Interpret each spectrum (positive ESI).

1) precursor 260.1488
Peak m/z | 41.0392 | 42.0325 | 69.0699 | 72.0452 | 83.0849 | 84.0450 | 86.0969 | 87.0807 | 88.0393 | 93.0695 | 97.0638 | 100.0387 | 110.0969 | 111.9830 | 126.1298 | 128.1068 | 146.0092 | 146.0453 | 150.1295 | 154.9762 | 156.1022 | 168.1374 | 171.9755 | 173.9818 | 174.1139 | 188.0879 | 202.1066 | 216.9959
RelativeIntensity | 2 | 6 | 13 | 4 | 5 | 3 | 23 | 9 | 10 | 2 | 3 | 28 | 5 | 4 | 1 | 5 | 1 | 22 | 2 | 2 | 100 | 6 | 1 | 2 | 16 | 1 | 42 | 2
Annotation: Main product ions: 202.1066 C9H16NO4+, 156.1022 C8H14NO2+, 100.0387 C4H6NO2+, 86.0969 C5H12N+. C12H22NO5+; most likely C12H21NO5 as [M+H]+. No structure assigned. Likely class: Carboxylic acids and derivatives. It comes off at 1.4 min.

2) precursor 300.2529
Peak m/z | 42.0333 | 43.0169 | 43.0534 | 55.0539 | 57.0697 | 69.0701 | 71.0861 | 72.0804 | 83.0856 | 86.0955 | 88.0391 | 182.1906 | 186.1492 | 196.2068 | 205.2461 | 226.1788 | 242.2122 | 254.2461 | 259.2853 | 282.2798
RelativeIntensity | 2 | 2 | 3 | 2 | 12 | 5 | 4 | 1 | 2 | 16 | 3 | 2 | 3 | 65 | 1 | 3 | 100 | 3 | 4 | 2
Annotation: Fragment formulas: 242.2122 C14H28NO2+, 196.2068 C13H26N+, 86.0955 C5H12N+, 69.0701 C5H9+. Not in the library, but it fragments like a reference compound (CCC(C)C(NC(C)CC(C)=O)C(=O)O) offset by +84.0939 = +C6H12. So [M+H]+ of C17H33NO3. The scaffold is a hypothesis. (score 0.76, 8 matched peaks). It comes off at 3.8 min.

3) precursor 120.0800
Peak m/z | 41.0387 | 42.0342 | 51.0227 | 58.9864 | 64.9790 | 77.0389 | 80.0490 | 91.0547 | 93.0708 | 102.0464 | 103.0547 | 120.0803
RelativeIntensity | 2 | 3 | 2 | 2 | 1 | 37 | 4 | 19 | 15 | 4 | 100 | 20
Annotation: Assigned ions: 103.0547 C8H7+, 93.0708 C7H9+, 91.0547 C7H7+, 77.0389 C6H5+. Composition C8H10N+; not identified further. It comes off at 1.6 min.

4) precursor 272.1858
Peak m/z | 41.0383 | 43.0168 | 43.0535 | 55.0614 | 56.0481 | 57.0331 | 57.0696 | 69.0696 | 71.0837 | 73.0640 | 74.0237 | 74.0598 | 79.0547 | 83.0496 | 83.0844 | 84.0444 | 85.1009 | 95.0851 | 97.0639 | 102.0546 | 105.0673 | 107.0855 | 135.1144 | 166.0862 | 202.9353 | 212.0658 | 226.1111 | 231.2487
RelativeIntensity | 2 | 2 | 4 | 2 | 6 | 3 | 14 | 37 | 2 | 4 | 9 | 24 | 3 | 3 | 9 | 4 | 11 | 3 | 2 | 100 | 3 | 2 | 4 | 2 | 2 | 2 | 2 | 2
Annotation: Fragment formulas: 102.0546 C4H8NO2+, 83.0844 C6H11+, 74.0598 C3H8NO+, 74.0237 C2H4NO2+, 69.0696 C5H9+, 57.0696 C4H9+. [M+H]+ of C14H25NO4. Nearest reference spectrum 3-hydroxy-C10-homoserine lactone, CCCCCCCC(O)CC(=O)NC1CCOC1=O; the fit is partial, so an isomer is as likely. (Organic acids and derivatives / Carboxylic acids and derivatives). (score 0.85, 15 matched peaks). It comes off at 4.0 min.

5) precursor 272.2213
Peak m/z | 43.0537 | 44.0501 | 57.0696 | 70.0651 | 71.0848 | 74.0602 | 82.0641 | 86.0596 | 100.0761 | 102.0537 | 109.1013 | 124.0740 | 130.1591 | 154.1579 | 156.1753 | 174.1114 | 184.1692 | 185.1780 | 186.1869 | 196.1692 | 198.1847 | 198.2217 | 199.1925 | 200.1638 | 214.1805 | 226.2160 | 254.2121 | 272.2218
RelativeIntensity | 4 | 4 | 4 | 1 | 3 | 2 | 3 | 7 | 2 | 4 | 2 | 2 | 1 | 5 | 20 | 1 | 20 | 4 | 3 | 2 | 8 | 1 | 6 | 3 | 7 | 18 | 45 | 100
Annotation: Peaks explained: 254.2121 C15H28NO2+, 226.2160 C14H28NO+, 184.1692 C11H22NO+, 156.1753 C10H22N+. Composition C15H30NO3+; not identified further. It comes off at 3.5 min.

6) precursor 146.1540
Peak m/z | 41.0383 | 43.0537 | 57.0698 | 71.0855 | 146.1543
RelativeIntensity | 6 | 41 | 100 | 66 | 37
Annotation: Fragments: 71.0855 C5H11+, 57.0698 C4H9+, 43.0537 C3H7+, 41.0383 C3H5+. Composition C8H20NO+; not identified further. Likely class: Organonitrogen compounds. It comes off at 3.3 min.

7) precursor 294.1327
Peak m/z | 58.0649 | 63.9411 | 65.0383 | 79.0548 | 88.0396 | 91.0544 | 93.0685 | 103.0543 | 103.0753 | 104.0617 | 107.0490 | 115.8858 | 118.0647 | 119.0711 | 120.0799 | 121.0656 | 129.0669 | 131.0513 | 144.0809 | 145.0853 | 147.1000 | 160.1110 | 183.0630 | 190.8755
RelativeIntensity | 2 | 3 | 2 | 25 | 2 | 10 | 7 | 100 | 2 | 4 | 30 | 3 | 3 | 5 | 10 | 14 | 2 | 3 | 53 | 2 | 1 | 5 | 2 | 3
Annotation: Fragment formulas: 144.0809 C10H10N+, 107.0490 C7H7O+, 103.0543 C8H7+. C15H20NO5+; most likely C15H19NO5 as [M+H]+. No structure assigned. Likely class: Carboxylic acids and derivatives. It comes off at 1.8 min.

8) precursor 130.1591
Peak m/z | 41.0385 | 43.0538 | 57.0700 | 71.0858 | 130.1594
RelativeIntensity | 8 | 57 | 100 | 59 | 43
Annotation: Fragments: 71.0858 C5H11+, 57.0700 C4H9+, 43.0538 C3H7+, 41.0385 C3H5+. Composition C8H20N+; not identified further. It comes off at 3.2 min.

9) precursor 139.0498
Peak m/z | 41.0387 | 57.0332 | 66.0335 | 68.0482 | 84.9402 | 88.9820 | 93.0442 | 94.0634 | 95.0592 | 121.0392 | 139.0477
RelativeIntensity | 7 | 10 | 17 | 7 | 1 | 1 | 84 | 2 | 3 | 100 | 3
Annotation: Fragments: 121.0392 C6H5N2O+, 95.0592 C5H7N2+, 93.0442 C5H5N2+, 66.0335 C4H4N+. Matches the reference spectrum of Urocanic acid. Formula C6H6N2O2, ion [M+H]+, structure O=C(O)C=Cc1c[nH]cn1. Compound class: Organoheterocyclic compounds > Azoles. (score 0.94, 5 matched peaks). It comes off at 1.1 min.

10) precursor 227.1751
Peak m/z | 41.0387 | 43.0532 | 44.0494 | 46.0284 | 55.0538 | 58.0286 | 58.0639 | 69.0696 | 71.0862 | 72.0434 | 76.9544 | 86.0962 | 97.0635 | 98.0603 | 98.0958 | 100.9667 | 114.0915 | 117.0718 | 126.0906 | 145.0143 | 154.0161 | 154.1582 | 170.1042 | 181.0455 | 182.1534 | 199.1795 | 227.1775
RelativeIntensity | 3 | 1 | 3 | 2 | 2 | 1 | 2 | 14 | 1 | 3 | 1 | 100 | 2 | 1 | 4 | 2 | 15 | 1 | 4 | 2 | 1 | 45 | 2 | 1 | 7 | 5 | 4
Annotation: Fragments: 154.1582 C10H20N+, 114.0915 C6H12NO+, 86.0962 C5H12N+. Composition C12H23N2O2+; not identified further. Likely class: Carboxylic acids and derivatives. It comes off at 3.1 min.

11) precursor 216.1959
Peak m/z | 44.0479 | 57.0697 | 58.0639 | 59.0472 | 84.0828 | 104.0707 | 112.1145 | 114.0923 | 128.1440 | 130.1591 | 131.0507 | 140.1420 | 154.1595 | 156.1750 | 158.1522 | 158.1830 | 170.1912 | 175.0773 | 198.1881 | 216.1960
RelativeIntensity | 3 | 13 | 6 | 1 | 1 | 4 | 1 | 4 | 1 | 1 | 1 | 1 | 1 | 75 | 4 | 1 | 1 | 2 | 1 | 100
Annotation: Assigned ions: 156.1750 C10H22N+, 114.0923 C6H12NO+, 57.0697 C4H9+. C12H26NO2+; most likely C12H25NO2 as [M+H]+. No structure assigned. It comes off at 3.6 min.
Structure candidates for C12H25NO2 [M+H]+, most likely first: methyl (2S)-2-(octylamino)propanoate, CCCCCCCCNC(C)C(=O)OC: 12%; 3-(octylamino)butanoic acid, CCCCCCCCNC(C)CC(=O)O: 4%; something else: 84%

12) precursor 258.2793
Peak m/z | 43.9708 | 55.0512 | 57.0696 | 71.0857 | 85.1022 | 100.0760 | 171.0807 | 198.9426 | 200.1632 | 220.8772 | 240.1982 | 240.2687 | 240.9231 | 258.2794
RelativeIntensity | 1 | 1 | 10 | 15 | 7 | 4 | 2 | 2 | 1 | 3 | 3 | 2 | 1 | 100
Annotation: Main product ions: 85.1022 C6H13+, 71.0857 C5H11+, 57.0696 C4H9+. C16H36NO+; most likely C16H35NO as [M+H]+. No structure assigned. It comes off at 3.8 min.

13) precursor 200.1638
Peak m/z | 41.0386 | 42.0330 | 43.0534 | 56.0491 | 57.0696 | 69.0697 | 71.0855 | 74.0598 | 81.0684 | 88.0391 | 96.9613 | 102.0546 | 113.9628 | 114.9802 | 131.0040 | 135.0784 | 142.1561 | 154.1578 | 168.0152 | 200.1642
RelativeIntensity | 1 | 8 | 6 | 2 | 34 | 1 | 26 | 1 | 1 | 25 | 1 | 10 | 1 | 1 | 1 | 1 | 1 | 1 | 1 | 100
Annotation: Fragments: 71.0855 C5H11+, 57.0696 C4H9+. Composition C11H22NO2+; not identified further. It comes off at 3.4 min.

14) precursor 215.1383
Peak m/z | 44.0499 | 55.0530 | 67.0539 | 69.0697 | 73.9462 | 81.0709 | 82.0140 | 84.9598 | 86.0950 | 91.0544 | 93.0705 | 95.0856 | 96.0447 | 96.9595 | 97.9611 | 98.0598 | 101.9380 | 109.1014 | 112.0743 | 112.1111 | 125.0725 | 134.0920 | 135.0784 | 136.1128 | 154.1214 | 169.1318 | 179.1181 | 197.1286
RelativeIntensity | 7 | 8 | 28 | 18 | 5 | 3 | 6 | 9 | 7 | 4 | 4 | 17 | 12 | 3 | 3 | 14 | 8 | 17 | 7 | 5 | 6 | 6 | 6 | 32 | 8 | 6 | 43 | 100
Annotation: Assigned ions: 197.1286 C10H17N2O2+, 179.1181 C10H15N2O+, 136.1128 C9H14N+, 109.1014 C8H13+, 69.0697 C5H9+, 67.0539 C5H7+. C10H19N2O3+; most likely C10H18N2O3 as [M+H]+. No structure assigned. It comes off at 2.5 min.
Structure candidates for C10H18N2O3 [M+H]+, most likely first: Dethiobiotin, CC1NC(=O)NC1CCCCCC(=O)O: 30%; 6-(2-oxo-1,3-diazinan-4-yl)hexanoic acid, O=C(O)CCCCCC1CCNC(=O)N1: 9%; CCC1NC(=O)NC1CCCCC(=O)O (in silico): 6%; 6-[(4R,5R)-5-(hydroxymethyl)-2-oxoimidazolidin-4-yl]hexanal, O=CCCCCCC1NC(=O)NC1CO: 3%; something else: 52%

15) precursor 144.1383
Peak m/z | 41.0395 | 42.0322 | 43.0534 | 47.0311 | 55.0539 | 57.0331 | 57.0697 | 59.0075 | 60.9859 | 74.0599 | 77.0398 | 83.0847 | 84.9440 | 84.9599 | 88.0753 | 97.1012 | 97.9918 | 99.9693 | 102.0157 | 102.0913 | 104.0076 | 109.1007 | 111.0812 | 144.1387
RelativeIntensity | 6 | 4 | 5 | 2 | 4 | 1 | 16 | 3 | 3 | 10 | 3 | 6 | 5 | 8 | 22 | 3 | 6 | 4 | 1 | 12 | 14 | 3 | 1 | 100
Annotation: Peaks explained: 88.0753 C4H10NO+, 57.0697 C4H9+. Composition C8H18NO+; not identified further. It comes off at 3.7 min.
Structure candidates for C8H17NO [M+H]+, most likely first: Octanamide, CCCCCCCC(N)=O: 44%; N-heptylformamide, CCCCCCCNC=O: 3%; 6-methylheptanamide, CC(C)CCCCC(N)=O: 3%; something else: 50%

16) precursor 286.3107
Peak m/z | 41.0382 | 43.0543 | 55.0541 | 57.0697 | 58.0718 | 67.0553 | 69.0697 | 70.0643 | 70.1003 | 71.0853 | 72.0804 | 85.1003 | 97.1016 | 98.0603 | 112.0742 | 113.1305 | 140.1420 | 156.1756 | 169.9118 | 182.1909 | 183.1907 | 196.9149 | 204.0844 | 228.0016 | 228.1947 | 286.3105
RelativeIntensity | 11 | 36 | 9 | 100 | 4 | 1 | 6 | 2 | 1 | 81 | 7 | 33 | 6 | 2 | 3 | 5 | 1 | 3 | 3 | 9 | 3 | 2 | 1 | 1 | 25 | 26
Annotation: Fragment formulas: 71.0853 C5H11+, 57.0697 C4H9+. Composition C18H40NO+; not identified further. It comes off at 3.6 min.

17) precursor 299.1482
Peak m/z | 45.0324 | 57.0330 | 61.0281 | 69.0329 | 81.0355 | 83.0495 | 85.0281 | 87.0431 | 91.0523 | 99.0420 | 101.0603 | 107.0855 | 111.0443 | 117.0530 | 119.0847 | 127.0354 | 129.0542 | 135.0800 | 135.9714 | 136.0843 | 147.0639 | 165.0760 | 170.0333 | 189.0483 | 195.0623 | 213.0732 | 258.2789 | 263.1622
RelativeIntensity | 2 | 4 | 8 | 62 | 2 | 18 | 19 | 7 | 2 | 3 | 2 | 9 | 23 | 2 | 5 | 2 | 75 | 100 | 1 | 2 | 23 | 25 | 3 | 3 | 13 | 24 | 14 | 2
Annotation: Fragment formulas: 165.0760 C6H13O5+, 135.0800 C9H11O+, 129.0542 C6H9O3+, 69.0329 C4H5O+. C15H23O6+; most likely C15H22O6 as [M+H]+. No structure assigned. It comes off at 2.9 min.
Structure candidates for C15H22O6 [M+H]+, most likely first: Cc1ccc(C2OCC(O)C(C(O)C(O)CO)O2)cc1C: 14%; Cc1ccc(C2OC(CO)C(O)C(C(O)CO)O2)cc1C: 11%; Cc1ccc(C2OCC(O)C(C(O)C(O)CO)O2)c(C)c1: 5%; something else: 70%

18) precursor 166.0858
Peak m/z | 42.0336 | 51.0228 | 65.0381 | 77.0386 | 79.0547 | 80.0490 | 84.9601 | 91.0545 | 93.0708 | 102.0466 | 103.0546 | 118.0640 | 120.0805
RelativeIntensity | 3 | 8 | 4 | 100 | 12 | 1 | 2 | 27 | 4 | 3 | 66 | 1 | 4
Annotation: Fragments: 103.0546 C8H7+, 93.0708 C7H9+, 91.0545 C7H7+, 79.0547 C6H7+, 77.0386 C6H5+, 51.0228 C4H3+. [M+H]+ of Phenylalanine (C9H11NO2); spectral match. NC(Cc1ccccc1)C(=O)O. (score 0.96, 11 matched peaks). It comes off at 1.6 min.

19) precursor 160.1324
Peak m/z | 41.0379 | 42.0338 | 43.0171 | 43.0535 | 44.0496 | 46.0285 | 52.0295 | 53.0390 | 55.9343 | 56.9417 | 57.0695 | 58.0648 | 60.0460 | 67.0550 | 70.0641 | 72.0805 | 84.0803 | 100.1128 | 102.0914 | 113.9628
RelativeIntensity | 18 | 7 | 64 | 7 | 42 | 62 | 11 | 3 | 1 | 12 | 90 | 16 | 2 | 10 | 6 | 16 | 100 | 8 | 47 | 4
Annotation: Fragments: 84.0803 C5H10N+, 57.0695 C4H9+. Composition C8H18NO2+; not identified further. It comes off at 2.0 min.

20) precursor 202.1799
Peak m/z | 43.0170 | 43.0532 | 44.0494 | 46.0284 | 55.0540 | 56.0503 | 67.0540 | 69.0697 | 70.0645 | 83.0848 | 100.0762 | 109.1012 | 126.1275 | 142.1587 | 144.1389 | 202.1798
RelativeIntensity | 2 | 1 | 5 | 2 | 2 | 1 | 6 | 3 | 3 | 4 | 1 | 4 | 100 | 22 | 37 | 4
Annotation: Main product ions: 144.1389 C8H18NO+, 142.1587 C9H20N+, 126.1275 C8H16N+, 83.0848 C6H11+, 67.0540 C5H7+, 44.0494 C2H6N+. C11H24NO2+; most likely C11H23NO2 as [M+H]+. No structure assigned. It comes off at 3.5 min.

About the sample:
Organism: Phaeobacter piscinae
Mass spectrometer: 6540 Q-TOF LC/MS
Study design: Phaeobacter piscinae S26 wild type was compared with a TDA-deficient tdaB deletion mutant grown stagnant in IOCG medium. Metabolomes were sampled at 17 h (exponential) and 72 h (stationary) to see how loss of TDA changes the secondary metabolome.
Time: 72 h
Genome: PRJNA266107
Strain: S26
Genotype: tdaB deletion mutant
Data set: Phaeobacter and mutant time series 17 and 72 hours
